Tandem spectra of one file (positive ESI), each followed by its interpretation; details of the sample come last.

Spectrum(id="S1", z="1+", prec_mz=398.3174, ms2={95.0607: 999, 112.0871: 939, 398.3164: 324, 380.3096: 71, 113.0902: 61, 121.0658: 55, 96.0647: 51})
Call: Ion C25H40N3O+, likely [M+H]+ of C25H39N3O; structure open. Class: Fatty Acyls. (p = 0.95). RT 392 s.
Peak assignments: 95.0607 = C5H7N2+; 112.0871 = C5H10N3+; 121.0658 = C8H9O+; 398.3164 = precursor

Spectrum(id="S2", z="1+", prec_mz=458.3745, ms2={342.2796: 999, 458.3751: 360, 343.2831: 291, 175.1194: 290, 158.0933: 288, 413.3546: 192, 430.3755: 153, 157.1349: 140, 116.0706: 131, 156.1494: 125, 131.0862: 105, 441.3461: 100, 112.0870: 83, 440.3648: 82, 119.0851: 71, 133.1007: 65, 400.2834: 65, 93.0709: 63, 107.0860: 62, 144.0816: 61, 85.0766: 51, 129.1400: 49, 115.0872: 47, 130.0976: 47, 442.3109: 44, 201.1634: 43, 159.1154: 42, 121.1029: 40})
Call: Composition C28H48N3O2+; not identified further. (p = 0.97). RT 369 s.
Peak assignments: 85.0766 = C4H9N2+; 93.0709 = C7H9+; 107.0860 = C8H11+; 112.0870 = C5H10N3+; 115.0872 = C5H11N2O+; 116.0706 = C5H10NO2+; 119.0851 = C9H11+; 130.0976 = C5H12N3O+; 131.0862 = C10H11+; 133.1007 = C10H13+; 144.0816 = C10H10N+; 156.1494 = C8H18N3+; 158.0933 = C6H12N3O2+; 201.1634 = C15H21+; 342.2796 = C23H36NO+; 413.3546 = C27H45N2O+; 440.3648 = C28H46N3O+; 458.3751 = precursor

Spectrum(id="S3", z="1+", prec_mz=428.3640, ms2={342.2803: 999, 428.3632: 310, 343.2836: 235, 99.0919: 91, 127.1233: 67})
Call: Composition C27H46N3O+; not identified further. (p = 0.96). RT 390 s.
Peak assignments: 99.0919 = C5H11N2+; 127.1233 = C7H15N2+; 342.2803 = C23H36NO+; 428.3632 = precursor

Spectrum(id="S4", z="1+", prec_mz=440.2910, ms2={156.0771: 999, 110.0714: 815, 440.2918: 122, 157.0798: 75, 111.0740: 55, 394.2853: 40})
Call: Ion C26H38N3O3+, likely [M+H]+ of C26H37N3O3; structure open. Class: Carboxylic acids and derivatives. (p = 0.99). RT 367 s.
Peak assignments: 110.0714 = C5H8N3+; 156.0771 = C6H10N3O2+; 394.2853 = C25H36N3O+; 440.2918 = precursor

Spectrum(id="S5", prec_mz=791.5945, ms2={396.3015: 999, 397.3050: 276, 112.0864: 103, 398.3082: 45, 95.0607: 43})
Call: Unknown. RT 376 s.

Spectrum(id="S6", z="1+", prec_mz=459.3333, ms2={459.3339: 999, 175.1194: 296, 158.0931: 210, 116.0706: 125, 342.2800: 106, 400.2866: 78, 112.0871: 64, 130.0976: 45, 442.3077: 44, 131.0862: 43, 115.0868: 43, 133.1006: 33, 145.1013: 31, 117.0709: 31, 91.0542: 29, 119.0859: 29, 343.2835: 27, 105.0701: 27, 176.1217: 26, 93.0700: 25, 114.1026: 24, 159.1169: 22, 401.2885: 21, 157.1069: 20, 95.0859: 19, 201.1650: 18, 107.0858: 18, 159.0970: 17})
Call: Ion C26H43N4O3+, likely [M+H]+ of C26H42N4O3; structure open. Class: Carboxylic acids and derivatives. (p = 0.98). RT 370 s.
Peak assignments: 91.0542 = C7H7+; 93.0700 = C7H9+; 95.0859 = C7H11+; 105.0701 = C8H9+; 107.0858 = C8H11+; 112.0871 = C5H10N3+; 114.1026 = C5H12N3+; 115.0868 = C5H11N2O+; 116.0706 = C5H10NO2+; 117.0709 = C9H9+; 119.0859 = C9H11+; 130.0976 = C5H12N3O+; 131.0862 = C10H11+; 133.1006 = C10H13+; 145.1013 = C11H13+; 158.0931 = C6H12N3O2+; 159.1169 = C12H15+; 175.1194 = C6H15N4O2+; 201.1650 = C15H21+; 342.2800 = C23H36NO+; 400.2866 = C25H38NO3+; 442.3077 = C26H40N3O3+; 459.3339 = precursor

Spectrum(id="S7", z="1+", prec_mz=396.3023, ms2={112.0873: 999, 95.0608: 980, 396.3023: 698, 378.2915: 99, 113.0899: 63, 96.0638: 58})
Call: Lipid *NCCc1ncc[nH]1 with * = one 20:5 acyl chain (C25H37N3O, [M+H]+), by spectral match. RT 373 s.
Peak assignments: 95.0608 = C5H7N2+; 112.0873 = C5H10N3+; 378.2915 = C25H36N3+; 396.3023 = precursor

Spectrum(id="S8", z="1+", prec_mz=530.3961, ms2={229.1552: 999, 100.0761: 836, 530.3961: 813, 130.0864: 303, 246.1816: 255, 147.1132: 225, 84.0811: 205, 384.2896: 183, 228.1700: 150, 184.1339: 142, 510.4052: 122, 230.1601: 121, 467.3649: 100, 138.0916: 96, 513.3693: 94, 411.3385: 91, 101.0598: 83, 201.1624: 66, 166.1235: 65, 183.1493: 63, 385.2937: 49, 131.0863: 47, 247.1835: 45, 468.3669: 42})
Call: Best ion formula, uncertain: C31H52N3O4+. Class: Carboxylic acids and derivatives. (p = 0.87). RT 379 s.
Peak assignments: 84.0811 = C5H10N+; 100.0761 = C5H10NO+; 101.0598 = C5H9O2+; 130.0864 = C6H12NO2+; 131.0863 = C10H11+; 138.0916 = C8H12NO+; 147.1132 = C6H15N2O2+; 166.1235 = C10H16NO+; 183.1493 = C10H19N2O+; 184.1339 = C10H18NO2+; 229.1552 = C11H21N2O3+; 246.1816 = C11H24N3O3+; 384.2896 = C25H38NO2+; 411.3385 = C27H43N2O+; 467.3649 = C30H47N2O2+; 513.3693 = C31H49N2O4+; 530.3961 = precursor

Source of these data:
Instrument: maXis
Study design: Crude synthetic mixtures of N-acyl amides, made with fatty acids of different chain lengths and unsaturation, were analysed by LC-MS/MS. The spectra serve as reference standards for reverse metabolomics searches of public datasets. There is no biological comparison.
Run type: standard
Method: LC-MS/MS positive mode, maXis Q-ToF
Material: synthetic N-acyl amide mixture from C20:5 fatty acid
Dataset: Synthetic mixtures of acyl amides
Tags: acyl amides, lipid
Repository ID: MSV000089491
